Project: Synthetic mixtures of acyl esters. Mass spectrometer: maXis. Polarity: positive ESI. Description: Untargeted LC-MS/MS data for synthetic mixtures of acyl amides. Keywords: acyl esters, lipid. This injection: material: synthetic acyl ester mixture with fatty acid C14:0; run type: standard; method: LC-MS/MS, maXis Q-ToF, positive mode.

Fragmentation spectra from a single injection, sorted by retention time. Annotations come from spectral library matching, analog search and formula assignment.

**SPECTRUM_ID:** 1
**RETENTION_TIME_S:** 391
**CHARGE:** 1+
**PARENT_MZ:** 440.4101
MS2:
153.128 132 C10H17O+
153.167 33
156.138 96 C9H18NO+
163.147 231 C12H19+
164.152 34
167.144 68 C11H19O+
170.154 128 C10H20NO+
177.165 229 C13H21+
181.081 27
181.158 154 C12H21O+
184.170 84 C11H22NO+
185.173 43
195.175 250 C13H23O+
198.185 123 C12H24NO+
199.169 28
199.189 31
210.223 29
212.201 1000 C13H26NO+
213.206 110
221.115 35
230.212 80 C13H28NO2+
231.961 26
309.129 25
$$$$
Composition C27H54NO3+; not identified further. (p = 0.94)

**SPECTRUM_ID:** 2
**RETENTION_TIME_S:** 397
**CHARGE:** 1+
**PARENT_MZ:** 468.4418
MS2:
156.138 35
170.154 51 C10H20NO+
184.169 24
240.233 1000 C15H30NO+
241.236 160
258.243 164 C15H32NO2+
259.247 26
$$$$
Likely formula C29H57NO3 ([M+H]+, ion C29H58NO3+). Class: Fatty Acyls. (p = 0.94)

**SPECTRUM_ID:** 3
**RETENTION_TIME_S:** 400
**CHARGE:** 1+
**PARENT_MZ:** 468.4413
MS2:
156.139 62 C9H18NO+
170.150 37
195.098 40
212.201 1000 C13H26NO+
213.203 114
221.115 76
226.217 272 C14H28NO+
227.221 43
228.231 65
230.212 152 C13H28NO2+
231.216 37
240.232 464 C15H30NO+
251.085 38
279.119 43
285.014 36
337.173 44
429.329 68
$$$$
Likely formula C29H57NO3 ([M+H]+, ion C29H58NO3+). Class: Fatty Acyls. (p = 0.93).
Possible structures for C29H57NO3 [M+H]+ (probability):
- CCCCCCCCCCCCCCCC(=O)NCCCCCCCCCCCCC(=O)O (in silico), p=0.07
- CCCCCCCCCCCCCCCC(=O)OC(CCCCCCCCCC)CC(N)=O (in silico), p=0.03
- none of these, p=0.90

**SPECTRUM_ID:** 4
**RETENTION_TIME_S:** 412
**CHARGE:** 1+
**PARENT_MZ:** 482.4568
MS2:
156.138 25
170.153 23
184.170 47 C11H22NO+
240.233 27
254.248 1000 C16H32NO+
255.251 173
272.259 164 C16H34NO2+
273.262 30
$$$$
Likely formula C30H59NO3 ([M+H]+, ion C30H60NO3+). Class: Fatty Acyls. (p = 0.92).
Possible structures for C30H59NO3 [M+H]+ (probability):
- CCCCCCCCCCCCCC(=O)NCCCCCCCCCCCCCCCC(=O)O (in silico), p=0.13
- N-(2-hydroxyethyl)-N-tetradecanoyltetradecanamide, CCCCCCCCCCCCCC(=O)N(CCO)C(=O)CCCCCCCCCCCCC, p=0.11
- none of these, p=0.76

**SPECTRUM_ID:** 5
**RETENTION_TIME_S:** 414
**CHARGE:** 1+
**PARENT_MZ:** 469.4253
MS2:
149.132 208 C11H17+
150.135 39
151.148 46 C11H19+
153.128 130 C10H17O+
157.122 74 C9H17O2+
163.148 103 C12H19+
167.143 88 C11H19O+
171.136 44
181.159 63 C12H21O+
184.171 37
193.196 108
199.169 41 C12H23O2+
205.195 661 C15H25+
206.198 89
211.206 1000 C14H27O+
212.208 151
223.206 451 C15H27O+
224.207 39
229.218 328
230.219 65
234.845 39
238.217 60
241.217 113 C15H29O2+
242.222 26
247.228 105
$$$$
C29H56O4, [M+H]+, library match (level 2). SMILES C(CCCCCCCCCCC)CC(=O)OCCCCCCCCCCCCCCC(=O)O Branching and double-bond position are not determined by this spectrum.

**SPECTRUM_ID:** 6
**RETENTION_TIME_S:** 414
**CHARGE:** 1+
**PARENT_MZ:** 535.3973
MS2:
193.121 8
307.188 316 C16H28NaO4+
308.191 65
309.192 10
365.267 125 C22H37O4+ loss of C8H19NaO2
366.268 24
532.391 16
533.366 7
533.409 7
535.397 1000 precursor
$$$$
Likely formula C30H56O6 ([M+Na]+, ion C30H56NaO6+). (p = 0.98)

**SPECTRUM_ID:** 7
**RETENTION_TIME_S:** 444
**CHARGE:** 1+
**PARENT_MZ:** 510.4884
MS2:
156.138 25
170.154 32
184.170 27
198.185 26
248.165 33
254.249 38
268.264 71
269.267 23
282.279 1000 C18H36NO+
283.282 235
284.285 30
300.290 143 C18H38NO2+
301.295 37
$$$$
Likely formula C32H63NO3 ([M+H]+, ion C32H64NO3+). Class: Fatty Acyls. (p = 0.92).
Possible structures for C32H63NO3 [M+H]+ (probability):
- 2-(hexadecanoylamino)ethyl tetradecanoate, CCCCCCCCCCCCCCCC(=O)NCCOC(=O)CCCCCCCCCCCCC, p=0.24
- N-(2-hydroxyethyl)-N-tetradecanoylhexadecanamide, CCCCCCCCCCCCCCCC(=O)N(CCO)C(=O)CCCCCCCCCCCCC, p=0.06
- CCCCCCCCCCCCCCCC(=O)OCCNC(=O)CCCCCCCCCCCCC (in silico), p=0.03
- none of these, p=0.67

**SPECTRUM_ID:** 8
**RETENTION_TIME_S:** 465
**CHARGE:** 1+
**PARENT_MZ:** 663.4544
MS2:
383.142 78
439.204 318 C26H32O4P+
440.207 97
495.267 1000 C30H40O4P+ loss of C12H24
496.269 343
497.273 47
551.330 679 C34H48O4P+ loss of C8H16
552.333 277
553.338 46
607.392 396 C38H56O4P+ loss of C4H8
608.395 167
609.399 42
663.461 195 precursor
$$$$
C42H63O4P, seen as [M+H]+. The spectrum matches Tris(2,4-di-tert-butylphenyl)phosphate, CC(C)(C)c1ccc(OP(=O)(Oc2ccc(C(C)(C)C)cc2C(C)(C)C)Oc2ccc(C(C)(C)C)cc2C(C)(C)C)c(C(C)(C)C)c1 (MSI level 2). Compound class: Organic acids and derivatives / Organic phosphoric acids and derivatives.

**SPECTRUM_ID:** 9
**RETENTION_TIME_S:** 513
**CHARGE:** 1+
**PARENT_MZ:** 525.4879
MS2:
145.124 40
149.131 171
153.127 88 C10H17O+
157.120 72
163.149 105 C12H19+
167.142 64 C11H19O+
171.139 43
177.163 83 C13H21+
181.158 82 C12H21O+
193.194 80
194.199 46
205.195 99 C15H25+
206.194 49
211.206 1000 C14H27O+
212.210 145
219.211 285 C16H27+
223.206 133 C15H27O+
224.208 43
229.216 384 C14H29O2+
230.220 75
237.222 358 C16H29O+
238.226 63
241.219 67
247.226 86 C14H31O3+
255.231 107 C16H31O2+
300.096 41
$$$$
Composition C33H65O4+; not identified further. Class: Fatty Acyls. (p = 0.98)

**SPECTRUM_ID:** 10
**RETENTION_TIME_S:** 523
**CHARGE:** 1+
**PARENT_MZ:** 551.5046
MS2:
147.117 304 C11H15+
149.132 333 C11H17+
151.111 158 C10H15O+
151.147 112
153.128 67
154.132 45
157.126 52
161.133 445 C12H17+
162.137 74
163.148 236 C12H19+
164.151 45
165.128 214
165.163 119 C12H21+
167.144 144 C11H19O+
171.139 64 C10H19O2+
175.148 258 C13H19+
176.152 62
177.164 89 C13H21+
179.143 212 C12H19O+
179.181 180
180.147 51
181.160 107
183.138 59 C11H19O2+
189.164 124 C14H21+
193.159 214 C13H21O+
203.180 108 C15H23+
207.175 175 C14H23O+
219.212 78
221.193 50
221.225 143
245.227 950
246.231 223
247.235 48
263.237 1000 C18H31O+
264.239 174
265.243 44
$$$$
Composition C35H67O4+; not identified further. Class: Fatty Acyls. (p = 1.00)

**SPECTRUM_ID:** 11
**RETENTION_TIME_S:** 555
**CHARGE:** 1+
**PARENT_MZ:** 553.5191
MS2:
149.132 364 C11H17+
150.137 38
151.148 66 C11H19+
153.127 265 C10H17O+
154.131 31
157.121 106
163.149 305 C12H19+
164.151 48
165.163 66 C12H21+
167.143 258 C11H19O+
168.146 37
171.138 114 C10H19O2+
177.164 208 C13H21+
178.168 40
181.159 160 C12H21O+
182.162 35
185.154 69 C11H21O2+
191.180 180 C14H23+
195.174 159 C13H23O+
199.169 124 C12H23O2+
205.194 69
209.190 154 C14H25O+
213.186 82 C13H25O2+
223.207 52
227.202 57
229.217 409 C14H29O2+
230.221 65
241.216 42 C15H29O2+
247.242 763 C18H31+
248.246 169
265.253 1000 C18H33O+
266.256 219
282.279 37
283.264 354 C18H35O2+
284.268 73
550.628 42
$$$$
Composition C35H69O4+; not identified further. Class: Fatty Acyls. (p = 0.94)

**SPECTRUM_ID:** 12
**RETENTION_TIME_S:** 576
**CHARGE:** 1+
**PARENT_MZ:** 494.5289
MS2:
242.285 6 C16H36N+
270.279 111 C17H36NO+
271.281 20
494.529 1000 precursor
$$$$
Likely formula C33H67NO ([M+H]+, ion C33H68NO+). (p = 0.95).
Possible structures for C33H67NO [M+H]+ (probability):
- CCCCCCCCCCCCCCCCNC(=O)CCCCCCCCCCCCCCCC (in silico), p=0.18
- none of these, p=0.82
